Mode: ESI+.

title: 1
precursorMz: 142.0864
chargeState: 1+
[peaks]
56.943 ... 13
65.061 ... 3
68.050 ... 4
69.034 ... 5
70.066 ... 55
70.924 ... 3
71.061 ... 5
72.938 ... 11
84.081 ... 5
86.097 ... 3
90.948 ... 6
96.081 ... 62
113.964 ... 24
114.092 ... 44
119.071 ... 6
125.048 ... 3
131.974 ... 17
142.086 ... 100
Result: Ion formula C7H12NO2+; adduct and structure open. Estimated probability 0.98. RT 0.2 min.
Annotated peaks: m/z 68.050 C4H6N+ (C3H6O2 lost); m/z 69.034 C4H5O+ (C3H7NO lost); m/z 70.066 C4H8N+ (C3H4O2 lost); m/z 84.081 C5H10N+ (C2H2O2 lost); m/z 86.097 C5H12N+ (C2O2 lost); m/z 96.081 C6H10N+ (CH2O2 lost); m/z 114.092 C6H12NO+ (CO lost); m/z 142.086 C7H12NO2+ precursor

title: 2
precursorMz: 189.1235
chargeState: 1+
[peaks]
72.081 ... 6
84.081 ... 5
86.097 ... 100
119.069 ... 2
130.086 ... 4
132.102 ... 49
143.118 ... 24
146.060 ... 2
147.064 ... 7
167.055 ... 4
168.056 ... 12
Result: Ion formula C8H17N2O3+; adduct and structure open. Likely class: Carboxylic acids and derivatives. Estimated probability 1.00. RT 0.4 min.
Annotated peaks: m/z 72.081 C4H10N+; m/z 84.081 C5H10N+; m/z 86.097 C5H12N+; m/z 132.102 C6H14NO2+ (C2H3NO lost); m/z 143.118 C7H15N2O+ (CH2O2 lost)

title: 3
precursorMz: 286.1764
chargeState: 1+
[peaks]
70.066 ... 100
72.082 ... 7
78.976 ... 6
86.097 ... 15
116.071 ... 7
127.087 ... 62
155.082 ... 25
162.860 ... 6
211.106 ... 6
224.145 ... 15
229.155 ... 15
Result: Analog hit: diprotin A | CCC(C)C(N)C(=O)N1CCCC1C(=O)NC(C(=O)O)C(C)CC | [M+H]+ | delta -56.0626 | -C4H8. That gives C13H23N3O4 ([M+H]+). The scaffold is a hypothesis. RT 0.5 min.
Annotated peaks: m/z 70.066 C4H8N+; m/z 72.082 C4H10N+; m/z 86.097 C5H12N+; m/z 116.071 C5H10NO2+; m/z 127.087 C6H11N2O+; m/z 155.082 C7H11N2O2+; m/z 229.155 C11H21N2O3+ (C2H3NO lost)

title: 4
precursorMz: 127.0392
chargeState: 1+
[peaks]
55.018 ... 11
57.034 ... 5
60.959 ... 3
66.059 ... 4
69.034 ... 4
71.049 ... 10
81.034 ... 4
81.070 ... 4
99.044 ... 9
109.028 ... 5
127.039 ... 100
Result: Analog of 4-Methylcatechol (Cc1ccc(O)c(O)c1); mass difference +1.9793, +O -CH2. Formula C6H6O3, [M+H]+. The link is tentative. RT 4.1 min.
Annotated peaks: m/z 55.018 C3H3O+ (C3H4O2 lost); m/z 57.034 C3H5O+ (C3H2O2 lost); m/z 69.034 C4H5O+ (C2H2O2 lost); m/z 71.049 C4H7O+ (C2O2 lost); m/z 81.034 C5H5O+ (CH2O2 lost); m/z 99.044 C5H7O2+ (CO lost); m/z 109.028 C6H5O2+ (H2O lost); m/z 127.039 C6H7O3+ precursor

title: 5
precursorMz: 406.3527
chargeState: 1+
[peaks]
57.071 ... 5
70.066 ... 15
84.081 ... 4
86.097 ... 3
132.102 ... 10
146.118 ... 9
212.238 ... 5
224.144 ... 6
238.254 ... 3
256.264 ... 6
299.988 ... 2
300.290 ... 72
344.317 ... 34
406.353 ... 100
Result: Ion formula C22H48NO5+; adduct and structure open. Likely class: Organonitrogen compounds. Estimated probability 0.98. RT 4.3 min.
Annotated peaks: m/z 57.071 C4H9+; m/z 70.066 C4H8N+; m/z 84.081 C5H10N+; m/z 86.097 C5H12N+; m/z 132.102 C6H14NO2+; m/z 146.118 C7H16NO2+; m/z 212.238 C14H30N+; m/z 256.264 C16H34NO+; m/z 300.290 C18H38NO2+; m/z 344.317 C20H42NO3+ (C2H6O2 lost); m/z 406.353 C22H48NO5+ precursor

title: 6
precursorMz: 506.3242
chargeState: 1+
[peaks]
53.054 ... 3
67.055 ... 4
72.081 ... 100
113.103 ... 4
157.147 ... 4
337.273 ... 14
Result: Likely formula C25H48NO7P ([M+H]+, ion C25H49NO7P+). Likely class: Glycerophospholipids. Estimated probability 0.98. RT 5.5 min.
Annotated peaks: m/z 72.081 C4H10N+
Structure candidates for C25H48NO7P [M+H]+, most likely first: CCCCCC=CCC=CCCCCCCCC(=O)OC(CO)COP(=O)(O)OCCN(C)C (23%); CCCCCC=CCC=CCCCCCCCC(=O)OCC(O)COP(=O)(O)OCCN(C)C (in silico) (16%); other (61%)

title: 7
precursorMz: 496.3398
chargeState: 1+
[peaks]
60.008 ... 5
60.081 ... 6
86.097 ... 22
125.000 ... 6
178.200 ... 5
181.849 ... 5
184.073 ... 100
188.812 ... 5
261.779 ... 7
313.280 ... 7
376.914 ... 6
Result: Ion formula C24H51NO7P+; adduct and structure open. Estimated probability 1.00. RT 5.5 min.
Annotated peaks: m/z 60.008 CH2NO2+; m/z 60.081 C3H10N+; m/z 86.097 C5H12N+; m/z 125.000 C2H6O4P+; m/z 184.073 C5H15NO4P+

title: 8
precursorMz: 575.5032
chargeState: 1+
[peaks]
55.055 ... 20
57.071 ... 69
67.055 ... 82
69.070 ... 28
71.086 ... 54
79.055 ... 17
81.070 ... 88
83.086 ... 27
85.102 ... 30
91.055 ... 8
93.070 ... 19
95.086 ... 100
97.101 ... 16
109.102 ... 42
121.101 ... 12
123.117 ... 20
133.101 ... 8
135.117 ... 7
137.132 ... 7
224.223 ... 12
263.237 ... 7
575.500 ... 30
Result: Ion formula C37H67O4+; adduct and structure open. Estimated probability 1.00. RT 8.2 min.
Annotated peaks: m/z 55.055 C4H7+; m/z 57.071 C4H9+; m/z 67.055 C5H7+; m/z 69.070 C5H9+; m/z 71.086 C5H11+; m/z 79.055 C6H7+; m/z 81.070 C6H9+; m/z 83.086 C6H11+; m/z 85.102 C6H13+; m/z 91.055 C7H7+; m/z 93.070 C7H9+; m/z 95.086 C7H11+; m/z 97.101 C7H13+; m/z 109.102 C8H13+; m/z 121.101 C9H13+; m/z 123.117 C9H15+; m/z 133.101 C10H13+; m/z 135.117 C10H15+; m/z 137.132 C10H17+; m/z 263.237 C18H31O+; m/z 575.500 C37H67O4+ precursor

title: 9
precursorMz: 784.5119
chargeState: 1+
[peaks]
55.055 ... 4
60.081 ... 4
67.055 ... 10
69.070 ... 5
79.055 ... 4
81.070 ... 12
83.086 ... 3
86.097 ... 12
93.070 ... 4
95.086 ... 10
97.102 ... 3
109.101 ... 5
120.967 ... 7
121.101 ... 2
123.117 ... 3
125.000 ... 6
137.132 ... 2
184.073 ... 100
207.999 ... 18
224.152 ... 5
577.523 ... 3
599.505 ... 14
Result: Likely formula C42H74NO10P ([M+H]+, ion C42H75NO10P+). Likely class: Glycerophospholipids. Estimated probability 0.92. RT 8.2 min.
Annotated peaks: m/z 67.055 C5H7+; m/z 69.070 C5H9+; m/z 81.070 C6H9+; m/z 86.097 C5H12N+; m/z 93.070 C7H9+; m/z 95.086 C7H11+; m/z 109.101 C8H13+; m/z 125.000 C2H6O4P+; m/z 184.073 C5H15NO4P+; m/z 599.505 C39H67O4+

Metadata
The study covers: Botrytis cinerea, Bacillus subtilis
MS platform: Q Exactive HF
Run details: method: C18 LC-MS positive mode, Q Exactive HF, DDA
Title: Botrytis-Bacillus - Interaction
MassIVE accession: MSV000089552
